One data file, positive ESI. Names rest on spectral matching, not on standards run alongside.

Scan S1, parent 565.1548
70.065 -> I=229
72.081 -> I=157
86.096 -> I=235
295.059 -> I=569 (C17H11O5+)
307.059 -> I=407 (C18H11O5+)
321.074 -> I=149 (C19H13O5+)
325.070 -> I=689 (C18H13O6+)
326.073 -> I=156
337.070 -> I=458 (C19H13O6+)
349.071 -> I=595
361.070 -> I=198
379.081 -> I=1000
380.084 -> I=234
391.081 -> I=562
397.091 -> I=334 (C21H17O8+ (C5H12O6 lost))
403.081 -> I=201 (C23H15O7+ (C3H14O7 lost))
409.092 -> I=634
410.095 -> I=212
427.102 -> I=602 (C22H19O9+ (C4H10O5 lost))
428.107 -> I=139
433.091 -> I=307 (C24H17O8+ (C2H12O6 lost))
451.103 -> I=240 (C24H19O9+ (C2H10O5 lost))
457.112 -> I=193 (C23H21O10+ (C3H8O4 lost))
469.113 -> I=276 (C24H21O10+ (C2H8O4 lost))
481.111 -> I=206 (C25H21O10+ (CH8O4 lost))
499.123 -> I=202 (C25H23O11+ (CH6O3 lost))
511.123 -> I=398 (C26H23O11+ (3 H2O lost))
529.132 -> I=240 (C26H25O12+ (2 H2O lost))
-> [M+H]+, C26H28O14, O=c1cc(-c2ccc(O)cc2)oc2c(C3OC(CO)C(O)C(O)C3O)c(O)c(C3OCC(O)C(O)C3O)c(O)c12, Isoschaftoside [level 2] Ambiguous: Schaftoside (O=c1cc(-c2ccc(O)cc2)oc2c(C3OCC(O)C(O)C3O)c(O)c(C3OC(CO)C(O)C(O)C3O)c(O)c12) fits too. Belongs to Phenylpropanoids and polyketides > Flavonoids. It comes off at 2.2 min.

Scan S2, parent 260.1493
55.935 -> I=54
70.066 -> I=49
84.081 -> I=33
86.097 -> I=70
99.044 -> I=35
119.085 -> I=338 (C9H11+ (C3H11NO5 lost))
120.089 -> I=37
125.059 -> I=29
129.102 -> I=29
133.101 -> I=101 (C10H13+ (C2H9NO5 lost))
137.096 -> I=78 (C9H13O+ (C3H9NO4 lost))
147.080 -> I=45 (C10H11O+ (C2H11NO4 lost))
161.096 -> I=254 (C11H13O+ (CH9NO4 lost))
162.100 -> I=35
163.112 -> I=28
165.091 -> I=535 (C10H13O2+ (C2H9NO3 lost))
166.094 -> I=72
179.107 -> I=1000 (C11H15O2+ (CH7NO3 lost))
180.110 -> I=144
189.091 -> I=163 (C12H13O2+ (H9NO3 lost))
197.117 -> I=29
207.101 -> I=290 (C12H15O3+ (2 H2O + NH3 lost))
208.105 -> I=40
225.112 -> I=509 (C12H17O4+ (H2O + NH3 lost))
226.116 -> I=70
237.992 -> I=52
243.122 -> I=178 (C12H19O5+ (NH3 lost))
256.002 -> I=178
-> C12H22NO5+; most likely C12H18O5 as [M+NH4]+. No structure assigned. Estimated probability 0.96. It comes off at 2.3 min.

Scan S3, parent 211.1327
67.054 -> I=44 (C5H7+ (C7H12O3 lost))
69.070 -> I=116 (C5H9+ (piece *CC=CCC))
71.049 -> I=48 (C4H7O+ (C8H12O2 lost))
81.070 -> I=81 (C6H9+ (C6H10O3 lost))
85.065 -> I=44 (C5H9O+ (C7H10O2 lost))
91.054 -> I=102 (C7H7+ (C5H12O3 lost))
93.070 -> I=120 (C7H9+ (C5H10O3 lost))
95.085 -> I=59 (C7H11+ (C5H8O3 lost))
105.070 -> I=112 (C8H9+ (C4H10O3 lost))
107.085 -> I=66 (C8H11+ (C4H8O3 lost))
109.065 -> I=107 (C7H9O+ (C5H10O2 lost))
119.085 -> I=65 (C9H11+ (C3H8O3 lost))
123.080 -> I=44 (C8H11O+ (C4H8O2 lost))
124.076 -> I=271
131.086 -> I=75 (C10H11+ (C2H8O3 lost))
133.101 -> I=1000 (C10H13+ (C2H6O3 lost))
134.104 -> I=123
137.060 -> I=70 (C8H9O2+ (C4H10O lost))
147.117 -> I=231 (C11H15+ (CH2O2 + H2O lost))
151.112 -> I=719 (C10H15O+ (piece *C1CCC(=O)C1CC=CCC))
152.115 -> I=66
155.070 -> I=201 (C8H11O3+ (piece *CC1C(=O)CCC1CC(=O)O))
164.107 -> I=137
165.127 -> I=67 (C11H17O+ (CH2O2 lost))
175.112 -> I=115 (C12H15O+ (2 H2O lost))
192.102 -> I=136
193.122 -> I=306 (C12H17O2+ (H2O lost))
211.132 -> I=203 (C12H19O3+ (precursor))
-> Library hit: Jasmonic acid; C12H18O3; [M+H]+; C1CC(CC(=O)O)C(CC=CCC)C1=O. Class: Fatty Acyls. It comes off at 2.3 min.

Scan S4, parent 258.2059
70.065 -> I=29 (C4H8N+ (C10H20O3 lost))
81.070 -> I=14
95.085 -> I=15
222.185 -> I=78 (C14H24NO+ (2 H2O lost))
223.189 -> I=13
240.196 -> I=437 (C14H26NO2+ (H2O lost))
241.199 -> I=76
258.206 -> I=1000 (C14H28NO3+ (precursor))
-> C14H28NO3+; most likely C14H27NO3 as [M+H]+. No structure assigned. Estimated probability 0.95. It comes off at 2.2 min.
Chance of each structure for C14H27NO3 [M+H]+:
21% CC1NC(CCCCCCCC(=O)O)CCC1O
79% other

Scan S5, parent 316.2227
70.065 -> I=65 (C4H8N+)
84.044 -> I=24
86.096 -> I=957 (C5H12N+)
87.100 -> I=56
109.101 -> I=35
132.102 -> I=67 (C6H14NO2+ (C9H16N2O2 lost))
149.060 -> I=68 (C9H9O2+ (C6H21N3O2 lost))
157.134 -> I=1000 (C8H17N2O+ (C7H13NO3 lost))
158.137 -> I=82
185.128 -> I=272 (C9H17N2O2+ (C6H13NO2 lost))
186.132 -> I=27
187.144 -> I=26
203.139 -> I=22
-> C15H30N3O4+; most likely C15H29N3O4 as [M+H]+. No structure assigned. Estimated probability 1.00. It comes off at 2.2 min.
Chance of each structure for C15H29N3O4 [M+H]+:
8% Ala-Ile-Ile, CCC(C)C(NC(=O)C(NC(=O)C(C)N)C(C)CC)C(=O)O
6% Ala-Ile-Leu, CCC(C)C(NC(=O)C(C)N)C(=O)NC(CC(C)C)C(=O)O
5% Ala-Leu-Ile, CCC(C)C(NC(=O)C(CC(C)C)NC(=O)C(C)N)C(=O)O
3% Ala-Leu-Leu, CC(C)CC(NC(=O)C(CC(C)C)NC(=O)C(C)N)C(=O)O
78% other

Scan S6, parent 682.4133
70.065 -> I=619 (C4H8N+)
72.081 -> I=1000 (C4H10N+)
73.084 -> I=36
86.096 -> I=124 (C5H12N+)
157.097 -> I=244 (C7H13N2O2+)
169.133 -> I=360 (C9H17N2O+)
185.092 -> I=374 (C8H13N2O3+)
185.165 -> I=90 (C10H21N2O+)
187.107 -> I=463 (C8H15N2O3+)
197.128 -> I=385 (C10H17N2O2+)
213.160 -> I=82 (C11H21N2O2+)
266.149 -> I=228 (C13H20N3O3+)
284.160 -> I=692 (C13H22N3O4+)
285.163 -> I=84
286.175 -> I=59 (C13H24N3O4+)
300.190 -> I=45
301.117 -> I=57 (C16H17N2O4+)
310.211 -> I=147 (C16H28N3O3+)
319.128 -> I=80
369.249 -> I=127
379.233 -> I=55
383.228 -> I=44
397.244 -> I=522
398.247 -> I=114
468.317 -> I=121
478.302 -> I=61
496.313 -> I=383 (C24H42N5O6+ (C8H14N2O3 lost))
497.315 -> I=120
-> C32H56N7O9+; most likely C32H55N7O9 as [M+H]+. No structure assigned. Class: Polypeptides. Estimated probability 0.97. It comes off at 2.4 min.

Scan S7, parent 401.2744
69.070 -> I=29
70.065 -> I=182 (C4H8N+)
72.081 -> I=521 (C4H10N+)
84.044 -> I=23
84.081 -> I=36
86.096 -> I=1000 (C5H12N+)
87.100 -> I=54
107.049 -> I=23
110.071 -> I=24
116.070 -> I=40
120.081 -> I=24
129.102 -> I=177 (C6H13N2O+)
130.065 -> I=29
132.102 -> I=48 (C6H14NO2+)
143.118 -> I=42 (C7H15N2O+)
157.097 -> I=91 (C7H13N2O2+)
159.092 -> I=35
170.060 -> I=56 (C11H8NO+)
171.113 -> I=82 (C8H15N2O2+)
185.165 -> I=182 (C10H21N2O+)
189.124 -> I=25
213.160 -> I=49 (C11H21N2O2+ (C8H16N2O3 lost))
215.139 -> I=67 (C10H19N2O3+ (C9H18N2O2 lost))
225.161 -> I=44 (C12H21N2O2+ (C7H16N2O3 lost))
231.170 -> I=40 (C11H23N2O3+ (C8H14N2O2 lost))
245.185 -> I=84 (C12H25N2O3+ (C7H12N2O2 lost))
270.181 -> I=74 (C13H24N3O3+ (C6H13NO2 lost))
285.076 -> I=52
-> C19H37N4O5+; most likely C19H36N4O5 as [M+H]+. No structure assigned. Class: Polypeptides. Estimated probability 0.99. It comes off at 2.5 min.

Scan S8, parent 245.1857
55.055 -> I=52 (C4H7+ (C8H18N2O3 lost))
72.081 -> I=1000 (C4H10N+ (C8H15NO3 lost))
73.084 -> I=46
84.081 -> I=27
86.096 -> I=419 (C5H12N+ (C7H13NO3 lost))
87.100 -> I=26
121.101 -> I=134 (C9H13+ (C3H12N2O3 lost))
129.102 -> I=31
146.117 -> I=611 (C7H16NO2+ (C5H9NO lost))
147.121 -> I=55
163.112 -> I=35
181.122 -> I=20
185.165 -> I=28
191.106 -> I=38
205.017 -> I=106
223.028 -> I=378
241.038 -> I=191
245.186 -> I=62 (C12H25N2O3+ (precursor))
-> C12H25N2O3+; most likely C12H24N2O3 as [M+H]+. No structure assigned. Class: Carboxylic acids and derivatives. Estimated probability 0.98. It comes off at 2.2 min.
Chance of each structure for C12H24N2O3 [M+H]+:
15% COC(=O)C(CC(C)C)NC(=O)C(N)C(C)C
85% other

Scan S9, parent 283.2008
69.070 -> I=21
70.066 -> I=86 (C4H8N+)
72.081 -> I=53 (C4H10N+)
82.065 -> I=800 (C5H8N+)
84.081 -> I=1000 (C5H10N+ (C10H17NO3 lost))
85.084 -> I=52
86.096 -> I=98 (C5H12N+ (C10H15NO3 lost))
98.060 -> I=101 (C5H8NO+ (C10H19NO2 lost))
110.071 -> I=54
120.081 -> I=50 (C8H10N+ (C7H17NO3 lost))
130.086 -> I=250 (C6H12NO2+ (C9H15NO lost))
154.123 -> I=99 (C9H16NO+ (C6H11NO2 lost))
156.139 -> I=76 (C9H18NO+ (C6H9NO2 lost))
168.138 -> I=41 (C10H18NO+ (C5H9NO2 lost))
202.159 -> I=78 (C14H20N+ (CH7NO3 lost))
219.186 -> I=272 (C14H23N2+ (CH2O2 + H2O lost))
220.188 -> I=61
237.196 -> I=497 (C14H25N2O+ (CH2O2 lost))
238.200 -> I=80
283.201 -> I=557 (C15H27N2O3+ (precursor))
-> The ion is C15H27N2O3+. Class: Carboxylic acids and derivatives. Estimated probability 0.96. It comes off at 2.2 min.

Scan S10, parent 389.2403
69.070 -> I=28
70.065 -> I=112 (C4H8N+)
72.081 -> I=202 (C4H10N+)
84.044 -> I=42 (C4H6NO+)
84.081 -> I=76 (C5H10N+)
86.096 -> I=1000 (C5H12N+)
87.100 -> I=55
102.055 -> I=28
110.071 -> I=43 (C5H8N3+)
120.081 -> I=48 (C8H10N+)
129.102 -> I=75 (C6H13N2O+)
132.102 -> I=38
136.075 -> I=57 (C8H10NO+)
140.068 -> I=78
143.118 -> I=44 (C7H15N2O+)
145.060 -> I=51 (C5H9N2O3+)
173.129 -> I=41 (C8H17N2O2+)
185.165 -> I=154 (C10H21N2O+)
201.124 -> I=38
213.160 -> I=77 (C11H21N2O2+ (C6H12N2O4 lost))
245.186 -> I=30
258.145 -> I=63 (C11H20N3O4+ (C6H13NO2 lost))
-> C17H33N4O6+; most likely C17H32N4O6 as [M+H]+. No structure assigned. Class: Polypeptides. Estimated probability 0.91. It comes off at 2.3 min.

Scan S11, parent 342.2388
70.065 -> I=1000 (C4H8N+)
71.069 -> I=49
72.081 -> I=23 (C4H10N+)
86.096 -> I=281 (C5H12N+)
98.060 -> I=23 (C5H8NO+)
132.102 -> I=26 (C6H14NO2+)
183.149 -> I=311 (C10H19N2O+ (C7H13NO3 lost))
184.153 -> I=37
211.144 -> I=188 (C11H19N2O2+ (C6H13NO2 lost))
212.147 -> I=23
229.155 -> I=841 (C11H21N2O3+ (C6H11NO lost))
230.158 -> I=108
342.238 -> I=145 (C17H32N3O4+ (precursor))
-> Level 2: diprotin A | C17H31N3O4 | [M+H]+ | CCC(C)C(N)C(=O)N1CCCC1C(=O)NC(C(=O)O)C(C)CC Regioisomers cannot be ruled out by MS2. Class: Organic acids and derivatives > Carboxylic acids and derivatives. It comes off at 2.3 min.

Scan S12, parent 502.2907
70.065 -> I=129 (C4H8N+)
72.081 -> I=583 (C4H10N+)
84.044 -> I=59 (C4H6NO+)
84.081 -> I=59 (C5H10N+)
86.096 -> I=432 (C5H12N+)
100.076 -> I=56 (C5H10NO+)
101.071 -> I=38
102.055 -> I=50 (C4H8NO2+)
110.071 -> I=33
112.112 -> I=29
129.102 -> I=34
132.102 -> I=60 (C6H14NO2+)
137.060 -> I=259 (C8H9O2+)
173.128 -> I=42 (C8H17N2O2+)
179.070 -> I=95 (C10H11O3+)
197.129 -> I=57 (C10H17N2O2+)
201.123 -> I=38
215.139 -> I=59 (C10H19N2O3+)
235.144 -> I=159 (C13H19N2O2+)
236.128 -> I=1000 (C13H18NO3+)
237.131 -> I=129
243.133 -> I=37
250.144 -> I=74 (C14H20NO3+)
306.217 -> I=55 (C17H28N3O2+ (C10H12O4 lost))
307.198 -> I=70
324.227 -> I=45 (C17H30N3O3+ (C10H10O3 lost))
485.267 -> I=34
502.291 -> I=482 (C27H40N3O6+ (precursor))
-> C27H40N3O6+; most likely C27H39N3O6 as [M+H]+. No structure assigned. Class: Phenols. Estimated probability 0.97. It comes off at 2.4 min.
Chance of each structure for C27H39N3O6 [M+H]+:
7% COc1cc(CCC(=O)NCCCCNCCCNC(=O)CCc2ccc(O)c(OC)c2)ccc1O (in silico)
3% COc1cc(CCC(=O)NCCCN(CCCCN)C(=O)CCc2ccc(O)c(OC)c2)ccc1O (in silico)
90% other

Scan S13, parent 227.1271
81.070 -> I=51 (C6H9+ (C6H10O4 lost))
86.097 -> I=79
93.070 -> I=42 (C7H9+ (C5H10O4 lost))
95.085 -> I=43 (C7H11+ (C5H8O4 lost))
105.070 -> I=70 (C8H9+ (C4H10O4 lost))
107.085 -> I=113 (C8H11+ (C4H8O4 lost))
119.085 -> I=118 (C9H11+ (C3H8O4 lost))
120.089 -> I=86
121.101 -> I=1000 (C9H13+ (C3H6O4 lost))
122.104 -> I=114
124.076 -> I=129
131.085 -> I=131 (C10H11+ (C2H8O4 lost))
135.117 -> I=75 (C10H15+ (C2H4O4 lost))
145.101 -> I=158 (C11H13+ (CH6O4 lost))
149.096 -> I=424 (C10H13O+ (C2H6O3 lost))
150.100 -> I=55
162.099 -> I=47
163.112 -> I=272 (C11H15O+ (CH2O2 + H2O lost))
163.940 -> I=76
164.107 -> I=56
167.107 -> I=362 (C10H15O2+ (C2H4O2 lost))
168.110 -> I=57
181.122 -> I=130 (C11H17O2+ (CH2O2 lost))
191.107 -> I=274 (C12H15O2+ (2 H2O lost))
192.103 -> I=71
209.117 -> I=138 (C12H17O3+ (H2O lost))
210.112 -> I=96
227.128 -> I=120 (C12H19O4+ (precursor))
-> The ion is C12H19O4+. Estimated probability 1.00. It comes off at 2.2 min.

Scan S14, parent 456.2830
70.065 -> I=954 (C4H8N+)
71.069 -> I=34
72.081 -> I=203 (C4H10N+)
84.044 -> I=53 (C4H6NO+)
84.081 -> I=122 (C5H10N+)
86.096 -> I=582 (C5H12N+)
110.071 -> I=53 (C5H8N3+)
116.071 -> I=46 (C5H10NO2+)
118.086 -> I=32
120.081 -> I=62 (C8H10N+)
129.102 -> I=92 (C6H13N2O+)
141.102 -> I=50 (C7H13N2O+)
155.118 -> I=79 (C8H15N2O+)
183.113 -> I=58 (C9H15N2O2+)
183.149 -> I=54 (C10H19N2O+)
185.092 -> I=56 (C8H13N2O3+)
200.139 -> I=357 (C9H18N3O2+)
201.143 -> I=41
211.145 -> I=37
212.103 -> I=42 (C9H14N3O3+)
213.087 -> I=78 (C9H13N2O4+)
228.134 -> I=104 (C10H18N3O3+)
229.155 -> I=1000 (C11H21N2O3+)
230.158 -> I=129
259.097 -> I=39
344.182 -> I=20
-> C21H38N5O6+; most likely C21H37N5O6 as [M+H]+. No structure assigned. Class: Polypeptides. Estimated probability 0.97. It comes off at 2.4 min.

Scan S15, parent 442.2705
70.065 -> I=380 (C4H8N+)
72.081 -> I=198 (C4H10N+)
84.081 -> I=76 (C5H10N+)
86.096 -> I=242 (C5H12N+)
100.076 -> I=21
107.049 -> I=116 (C7H7O+)
120.081 -> I=32
129.102 -> I=35
149.060 -> I=140 (C9H9O2+)
177.054 -> I=20
183.149 -> I=20
187.144 -> I=20
206.117 -> I=1000 (C12H16NO2+)
207.121 -> I=137
215.139 -> I=182 (C10H19N2O3+)
220.133 -> I=138 (C13H18NO2+)
221.137 -> I=20
229.154 -> I=117 (C11H21N2O3+)
243.171 -> I=54 (C12H23N2O3+ (C13H13NO lost))
277.191 -> I=22
294.216 -> I=23
313.106 -> I=27
354.133 -> I=34
355.117 -> I=29
425.250 -> I=107
426.247 -> I=41
442.270 -> I=602 (C25H36N3O4+ (precursor))
-> The ion is C25H36N3O4+. Class: Phenols. Estimated probability 0.94. It comes off at 2.4 min.
Chance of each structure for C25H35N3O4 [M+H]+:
4% NCCCCN(CCCNC(=O)CCc1ccc(O)cc1)C(=O)CCc1ccc(O)cc1 (in silico)
4% NCCCN(CCCCNC(=O)CCc1ccc(O)cc1)C(=O)CCc1ccc(O)cc1 (in silico)
3% O=C(CCc1ccc(O)cc1)NCCCCNCCCNC(=O)CCc1ccc(O)cc1 (in silico)
89% other

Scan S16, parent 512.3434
70.065 -> I=591 (C4H8N+)
72.081 -> I=143 (C4H10N+)
84.081 -> I=57 (C5H10N+)
86.096 -> I=413 (C5H12N+)
110.071 -> I=66 (C5H8N3+)
116.071 -> I=31
120.080 -> I=71 (C8H10N+)
129.102 -> I=40 (C6H13N2O+)
136.076 -> I=48 (C8H10NO+)
140.070 -> I=40
187.108 -> I=1000 (C8H15N2O3+)
188.111 -> I=81
199.180 -> I=190 (C11H23N2O+)
200.183 -> I=33
227.175 -> I=295 (C12H23N2O2+)
286.175 -> I=49 (C13H24N3O4+)
287.138 -> I=53
299.135 -> I=24
327.133 -> I=133
-> C25H46N5O6+; most likely C25H45N5O6 as [M+H]+. No structure assigned. Class: Polypeptides. Estimated probability 0.90. It comes off at 2.4 min.

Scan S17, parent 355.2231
70.065 -> I=215 (C4H8N+)
72.081 -> I=88 (C4H10N+)
82.065 -> I=852 (C5H8N+)
83.069 -> I=45
84.044 -> I=73 (C4H6NO+)
84.081 -> I=1000 (C5H10N+)
86.097 -> I=276 (C5H12N+)
98.060 -> I=97 (C5H8NO+)
109.101 -> I=45 (C8H13+)
110.071 -> I=103
120.080 -> I=71 (C8H10N+)
124.075 -> I=53 (C7H10NO+)
129.102 -> I=56 (C6H13N2O+)
130.086 -> I=297 (C6H12NO2+)
159.092 -> I=46 (C10H11N2+ (C8H20O5 lost))
201.123 -> I=60 (C9H17N2O3+ (C9H14O2 lost))
208.133 -> I=104 (C12H18NO2+ (C6H13NO3 lost))
210.149 -> I=102 (C12H20NO2+ (C6H11NO3 lost))
216.070 -> I=80
228.159 -> I=54 (C12H22NO3+ (C6H9NO2 lost))
267.168 -> I=77
274.179 -> I=74 (C17H24NO2+ (CH7NO3 lost))
291.206 -> I=281 (C17H27N2O2+ (CH2O2 + H2O lost))
292.209 -> I=44
309.216 -> I=307 (C17H29N2O3+ (CH2O2 lost))
310.219 -> I=79
324.190 -> I=112
355.225 -> I=736 (C18H31N2O5+ (precursor))
-> Ion formula probably C18H31N2O5+. This ion alone may not settle the call. Estimated probability 0.58. It comes off at 2.4 min.

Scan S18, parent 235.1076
145.028 -> I=47 (C9H5O2+ (C3H10N2O lost))
147.092 -> I=103 (C9H11N2+ (C3H4O3 lost))
161.107 -> I=32 (C10H13N2+ (C2H2O3 lost))
173.068 -> I=23
177.055 -> I=164 (C10H9O3+ (C2H6N2 lost))
189.102 -> I=109 (C11H13N2O+ (CH2O2 lost))
191.081 -> I=458 (C10H11N2O2+ (C2H4O lost))
192.085 -> I=54
195.065 -> I=18
217.097 -> I=669 (C12H13N2O2+ (H2O lost))
218.100 -> I=94
235.108 -> I=1000 (C12H15N2O3+ (precursor))
-> The ion is C12H15N2O3+. Estimated probability 1.00. It comes off at 2.4 min.

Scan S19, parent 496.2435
70.065 -> I=100 (C4H8N+)
72.081 -> I=138 (C4H10N+)
84.081 -> I=50 (C5H10N+)
86.096 -> I=130 (C5H12N+)
93.070 -> I=39 (C7H9+)
112.112 -> I=69 (C7H14N+)
119.049 -> I=36 (C8H7O+)
120.081 -> I=92 (C8H10N+)
121.065 -> I=76 (C8H9O+)
129.102 -> I=30 (C6H13N2O+)
147.043 -> I=49 (C9H7O2+)
149.060 -> I=155 (C9H9O2+)
175.039 -> I=169 (C10H7O3+)
191.034 -> I=53 (C10H7O4+)
216.101 -> I=30 (C13H14NO2+)
232.097 -> I=57 (C13H14NO3+)
268.074 -> I=39 (C19H10NO+)
283.095 -> I=37 (C17H15O4+)
325.106 -> I=129 (C19H17O5+ (C8H17N3O lost))
326.108 -> I=36
350.103 -> I=45 (C20H16NO5+ (C7H18N2O lost))
351.086 -> I=99 (C20H15O6+ (C7H19N3 lost))
408.144 -> I=414 (C23H22NO6+ (C4H12N2 lost))
409.147 -> I=114
425.171 -> I=45 (C23H25N2O6+ (C4H9N lost))
478.233 -> I=42 (C27H32N3O5+ (H2O lost))
479.220 -> I=45
496.243 -> I=1000 (C27H34N3O6+ (precursor))
-> C27H34N3O6+; most likely C27H33N3O6 as [M+H]+. No structure assigned. Estimated probability 0.97. It comes off at 2.4 min.
Chance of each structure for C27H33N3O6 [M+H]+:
7% COc1ccc2cc1Oc1cc(cc(OC)c1O)C=CC(=O)NCCCCNCCCNC(=O)C=C2
5% COc1cc2ccc1Oc1cc(cc(OC)c1O)C=CC(=O)NCCCCNCCCNC(=O)C=C2 (in silico)
4% COc1c2ccc(c1OC)Oc1cc(ccc1O)C=CC(=O)NCCCNCCCCNC(=O)C=C2
84% other

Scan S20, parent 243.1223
84.081 -> I=29
86.096 -> I=94
91.054 -> I=60 (C7H7+ (C5H12O5 lost))
107.086 -> I=30
117.070 -> I=59 (C9H9+ (C3H10O5 lost))
119.085 -> I=676 (C9H11+ (C3H8O5 lost))
120.089 -> I=76
121.101 -> I=24
125.060 -> I=50 (C7H9O2+ (C5H10O3 lost))
129.102 -> I=40
133.101 -> I=182 (C10H13+ (C2H6O5 lost))
134.105 -> I=23
137.096 -> I=197 (C9H13O+ (C3H6O4 lost))
147.080 -> I=78 (C10H11O+ (C2H8O4 lost))
161.096 -> I=357 (C11H13O+ (CH6O4 lost))
162.099 -> I=51
163.112 -> I=27
165.091 -> I=597 (C10H13O2+ (C2H6O3 lost))
166.094 -> I=83
179.106 -> I=1000 (C11H15O2+ (CH2O2 + H2O lost))
180.110 -> I=148
189.091 -> I=170 (C12H13O2+ (3 H2O lost))
190.094 -> I=34
207.101 -> I=186 (C12H15O3+ (2 H2O lost))
208.105 -> I=26
225.112 -> I=148 (C12H17O4+ (H2O lost))
226.115 -> I=24
243.121 -> I=50 (C12H19O5+ (precursor))
-> The ion is C12H19O5+. Estimated probability 1.00. It comes off at 2.3 min.

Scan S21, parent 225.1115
67.055 -> I=38
69.070 -> I=37
76.039 -> I=126
81.070 -> I=48 (C6H9+ (C6H8O4 lost))
91.054 -> I=121 (C7H7+ (C5H10O4 lost))
93.070 -> I=56 (C7H9+ (C5H8O4 lost))
107.085 -> I=48 (C8H11+ (C4H6O4 lost))
109.101 -> I=313 (C8H13+ (C4H4O4 lost))
117.070 -> I=87 (C9H9+ (C3H8O4 lost))
119.085 -> I=1000 (C9H11+ (C3H6O4 lost))
120.089 -> I=104
123.117 -> I=136 (C9H15+ (C3H2O4 lost))
125.060 -> I=58 (C7H9O2+ (C5H8O2 lost))
133.101 -> I=269 (C10H13+ (C2H4O4 lost))
137.096 -> I=271 (C9H13O+ (C3H4O3 lost))
147.080 -> I=79 (C10H11O+ (C2H6O3 lost))
151.112 -> I=63 (C10H15O+ (C2H2O3 lost))
161.096 -> I=314 (C11H13O+ (CH2O2 + H2O lost))
162.100 -> I=43
165.055 -> I=52 (C9H9O3+ (C3H8O lost))
165.091 -> I=343 (C10H13O2+ (C2H4O2 lost))
166.095 -> I=43
167.070 -> I=35
179.107 -> I=450 (C11H15O2+ (CH2O2 lost))
180.111 -> I=66
180.138 -> I=53
189.091 -> I=82 (C12H13O2+ (2 H2O lost))
207.101 -> I=42 (C12H15O3+ (H2O lost))
-> The ion is C12H17O4+. Estimated probability 1.00. It comes off at 2.3 min.

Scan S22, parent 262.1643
57.070 -> I=78 (C4H9+)
67.055 -> I=80 (C5H7+ (C7H17NO5 lost))
70.065 -> I=241
81.070 -> I=187 (C6H9+ (C6H15NO5 lost))
84.081 -> I=242
85.028 -> I=106 (C4H5O2+ (C8H19NO3 lost))
86.097 -> I=419
90.977 -> I=94
93.070 -> I=212 (C7H9+ (C5H15NO5 lost))
95.085 -> I=242 (C7H11+ (C5H13NO5 lost))
107.086 -> I=184 (C8H11+ (C4H13NO5 lost))
109.101 -> I=208 (C8H13+ (C4H11NO5 lost))
119.085 -> I=89 (C9H11+ (C3H13NO5 lost))
120.081 -> I=70
121.101 -> I=1000 (C9H13+ (C3H11NO5 lost))
129.102 -> I=71
135.117 -> I=72 (C10H15+ (C2H9NO5 lost))
139.112 -> I=95 (C9H15O+ (C3H9NO4 lost))
149.132 -> I=259 (C11H17+ (CH7NO5 lost))
163.112 -> I=302 (C11H15O+ (CH9NO4 lost))
166.095 -> I=72
175.027 -> I=109
180.110 -> I=75
181.123 -> I=105 (C11H17O2+ (CH7NO3 lost))
191.106 -> I=309 (C12H15O2+ (H9NO3 lost))
209.117 -> I=93 (C12H17O3+ (2 H2O + NH3 lost))
227.128 -> I=517 (C12H19O4+ (H2O + NH3 lost))
245.138 -> I=254 (C12H21O5+ (NH3 lost))
-> The ion is C12H24NO5+. Estimated probability 0.97. It comes off at 2.3 min.

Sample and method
Organism: Mus musculus
Mass spectrometer: Q Exactive
Study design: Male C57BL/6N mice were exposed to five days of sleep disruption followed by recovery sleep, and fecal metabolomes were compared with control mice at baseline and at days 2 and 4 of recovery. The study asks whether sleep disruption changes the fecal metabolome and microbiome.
Method: C18 UHPLC, Q Exactive, positive mode
Material: feces
Strain: C57BL/6N
Project: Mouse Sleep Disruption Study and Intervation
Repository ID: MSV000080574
